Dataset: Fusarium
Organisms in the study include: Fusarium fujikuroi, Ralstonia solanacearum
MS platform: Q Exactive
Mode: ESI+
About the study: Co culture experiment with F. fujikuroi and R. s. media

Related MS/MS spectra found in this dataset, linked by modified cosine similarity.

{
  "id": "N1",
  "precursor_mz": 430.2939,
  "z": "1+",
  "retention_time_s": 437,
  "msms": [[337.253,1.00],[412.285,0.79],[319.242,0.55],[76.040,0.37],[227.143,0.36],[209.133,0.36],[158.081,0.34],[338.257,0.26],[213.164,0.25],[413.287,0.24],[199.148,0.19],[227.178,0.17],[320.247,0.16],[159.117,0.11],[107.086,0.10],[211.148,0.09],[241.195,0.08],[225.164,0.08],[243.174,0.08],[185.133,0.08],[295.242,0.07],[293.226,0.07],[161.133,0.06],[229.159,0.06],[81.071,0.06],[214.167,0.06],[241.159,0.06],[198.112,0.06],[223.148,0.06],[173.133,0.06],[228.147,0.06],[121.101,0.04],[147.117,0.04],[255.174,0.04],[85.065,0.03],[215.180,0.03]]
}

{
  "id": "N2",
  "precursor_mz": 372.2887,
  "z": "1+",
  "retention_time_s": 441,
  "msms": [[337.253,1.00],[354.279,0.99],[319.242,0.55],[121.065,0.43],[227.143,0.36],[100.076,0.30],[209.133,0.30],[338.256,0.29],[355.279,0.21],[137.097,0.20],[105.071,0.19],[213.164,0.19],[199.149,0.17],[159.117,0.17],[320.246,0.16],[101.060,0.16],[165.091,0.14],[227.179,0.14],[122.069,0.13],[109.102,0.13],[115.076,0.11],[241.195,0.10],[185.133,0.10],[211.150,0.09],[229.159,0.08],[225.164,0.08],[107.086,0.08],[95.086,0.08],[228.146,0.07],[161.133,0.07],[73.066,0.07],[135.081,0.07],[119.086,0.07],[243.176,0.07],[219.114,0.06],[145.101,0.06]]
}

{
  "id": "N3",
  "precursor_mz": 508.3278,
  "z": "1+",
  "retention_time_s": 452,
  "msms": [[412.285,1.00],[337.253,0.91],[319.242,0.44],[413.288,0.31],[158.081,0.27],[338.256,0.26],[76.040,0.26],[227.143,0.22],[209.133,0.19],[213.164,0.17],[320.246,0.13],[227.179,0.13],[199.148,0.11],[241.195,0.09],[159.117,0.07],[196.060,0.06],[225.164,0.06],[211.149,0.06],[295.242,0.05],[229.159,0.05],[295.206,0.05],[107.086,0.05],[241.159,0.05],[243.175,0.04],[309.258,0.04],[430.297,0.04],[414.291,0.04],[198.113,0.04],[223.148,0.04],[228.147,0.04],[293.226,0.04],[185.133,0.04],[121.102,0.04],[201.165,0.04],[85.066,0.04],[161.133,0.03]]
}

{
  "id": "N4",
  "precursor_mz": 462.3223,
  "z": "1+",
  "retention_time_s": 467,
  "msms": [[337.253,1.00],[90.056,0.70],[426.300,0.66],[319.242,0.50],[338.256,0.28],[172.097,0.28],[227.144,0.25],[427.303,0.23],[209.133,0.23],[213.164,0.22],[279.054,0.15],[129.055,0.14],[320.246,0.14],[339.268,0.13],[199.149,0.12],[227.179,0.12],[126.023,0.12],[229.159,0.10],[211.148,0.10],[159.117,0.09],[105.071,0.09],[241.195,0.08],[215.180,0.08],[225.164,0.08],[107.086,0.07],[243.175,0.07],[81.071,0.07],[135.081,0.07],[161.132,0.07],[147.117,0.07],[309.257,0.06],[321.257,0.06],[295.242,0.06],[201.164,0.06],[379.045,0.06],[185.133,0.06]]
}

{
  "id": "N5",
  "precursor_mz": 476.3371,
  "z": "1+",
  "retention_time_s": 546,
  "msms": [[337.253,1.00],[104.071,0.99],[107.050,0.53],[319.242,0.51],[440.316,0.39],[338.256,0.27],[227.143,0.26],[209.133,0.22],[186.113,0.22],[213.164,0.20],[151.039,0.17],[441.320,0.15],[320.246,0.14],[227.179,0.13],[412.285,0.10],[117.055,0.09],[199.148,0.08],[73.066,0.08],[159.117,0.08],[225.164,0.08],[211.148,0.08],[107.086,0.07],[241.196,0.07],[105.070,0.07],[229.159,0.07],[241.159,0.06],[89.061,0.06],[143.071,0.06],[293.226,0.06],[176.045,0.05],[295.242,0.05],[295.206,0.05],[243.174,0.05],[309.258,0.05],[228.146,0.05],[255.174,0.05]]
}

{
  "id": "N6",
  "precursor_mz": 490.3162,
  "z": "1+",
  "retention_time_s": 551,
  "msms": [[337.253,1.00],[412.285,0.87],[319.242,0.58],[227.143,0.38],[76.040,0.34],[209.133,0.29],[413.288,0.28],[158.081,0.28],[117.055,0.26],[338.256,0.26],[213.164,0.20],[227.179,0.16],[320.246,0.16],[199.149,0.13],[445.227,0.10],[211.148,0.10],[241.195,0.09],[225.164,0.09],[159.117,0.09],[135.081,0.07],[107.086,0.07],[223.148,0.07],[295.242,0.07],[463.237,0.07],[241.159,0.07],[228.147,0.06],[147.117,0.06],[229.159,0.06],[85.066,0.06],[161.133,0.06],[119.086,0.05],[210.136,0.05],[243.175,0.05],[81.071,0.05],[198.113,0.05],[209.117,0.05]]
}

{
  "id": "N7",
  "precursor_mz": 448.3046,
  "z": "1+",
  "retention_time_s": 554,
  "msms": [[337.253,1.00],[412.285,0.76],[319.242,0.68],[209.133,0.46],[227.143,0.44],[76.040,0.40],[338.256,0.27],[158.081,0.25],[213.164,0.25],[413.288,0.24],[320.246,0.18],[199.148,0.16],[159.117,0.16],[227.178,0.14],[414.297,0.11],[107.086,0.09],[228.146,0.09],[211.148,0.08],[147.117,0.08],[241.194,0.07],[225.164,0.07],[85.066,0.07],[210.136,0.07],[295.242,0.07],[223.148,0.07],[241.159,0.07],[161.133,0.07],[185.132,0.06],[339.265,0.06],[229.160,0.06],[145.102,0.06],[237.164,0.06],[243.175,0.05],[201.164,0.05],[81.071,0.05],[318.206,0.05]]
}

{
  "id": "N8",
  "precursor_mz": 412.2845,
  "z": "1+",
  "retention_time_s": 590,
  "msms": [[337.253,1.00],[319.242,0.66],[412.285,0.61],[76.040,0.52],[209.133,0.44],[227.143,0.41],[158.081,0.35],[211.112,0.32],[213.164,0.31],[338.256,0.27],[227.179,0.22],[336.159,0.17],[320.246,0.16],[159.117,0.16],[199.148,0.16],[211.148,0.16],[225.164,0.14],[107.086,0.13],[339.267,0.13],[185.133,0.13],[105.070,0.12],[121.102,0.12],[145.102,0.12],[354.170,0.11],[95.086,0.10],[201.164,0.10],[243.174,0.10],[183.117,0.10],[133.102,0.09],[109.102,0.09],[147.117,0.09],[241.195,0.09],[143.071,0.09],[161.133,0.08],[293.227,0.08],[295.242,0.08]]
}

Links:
N1 to N7: +18.011, +H2O
N7 to N3: +60.023, +C2H4O2
N7 to N4: +14.018, +CH2
N7 to N5: +28.033, +C2H4
N8 to N7: +36.020, +H4O2
N1 to N6: +60.022, +C2H4O2
N2 to N1: +58.005, +C2H2O2

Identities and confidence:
N7: [M+H-H2O]+ of glycocholic acid (C26H43NO6); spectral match. CC(CCC(=O)NCC(=O)O)C1CCC2C3C(O)CC4CC(O)CCC4(C)C3CC(O)C12C. Class: Steroids and steroid derivatives.
N1: Composition C26H40NO4+; not identified further. Likely class: Steroids and steroid derivatives.
N3: C28H46NO7+; most likely C28H45NO7 as [M+H]+. No structure assigned. Likely class: Steroids and steroid derivatives.
N4: Composition C27H44NO5+; not identified further. Likely class: Steroids and steroid derivatives.
N5: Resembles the [M+H-H2O]+ spectrum of Ser-CA (CC(CCC(=O)NC(CO)C(=O)O)C1CCC2C3C(O)CC4CC(O)CCC4(C)C3CC(O)C12C, m/z 478.3163); the precursor differs by +CH2 -O. (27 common, 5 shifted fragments) That gives C28H46NO5+. The link is tentative.
N8: Composition C26H38NO3+; not identified further. Likely class: Steroids and steroid derivatives. May be an in-source fragment.
N6: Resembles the [M+H-H2O]+ spectrum of glycocholic acid (CC(CCC(=O)NCC(=O)O)C1CCC2C3C(O)CC4CC(O)CCC4(C)C3CC(O)C12C, m/z 448.3057); the precursor differs by +C2H2O. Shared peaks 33, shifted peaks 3. That gives C28H44NO6+. The scaffold is a hypothesis.
N2: Level 3: related to the [M+H-2H2O]+ ion of glycocholic acid, CC(CCC(=O)NCC(=O)O)C1CCC2C3C(O)CC4CC(O)CCC4(C)C3CC(O)C12C, with -C2H2O2 (-58.0055 Da). (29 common, 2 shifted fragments) That gives C24H38NO2+. Treat the relationship as a lead only.
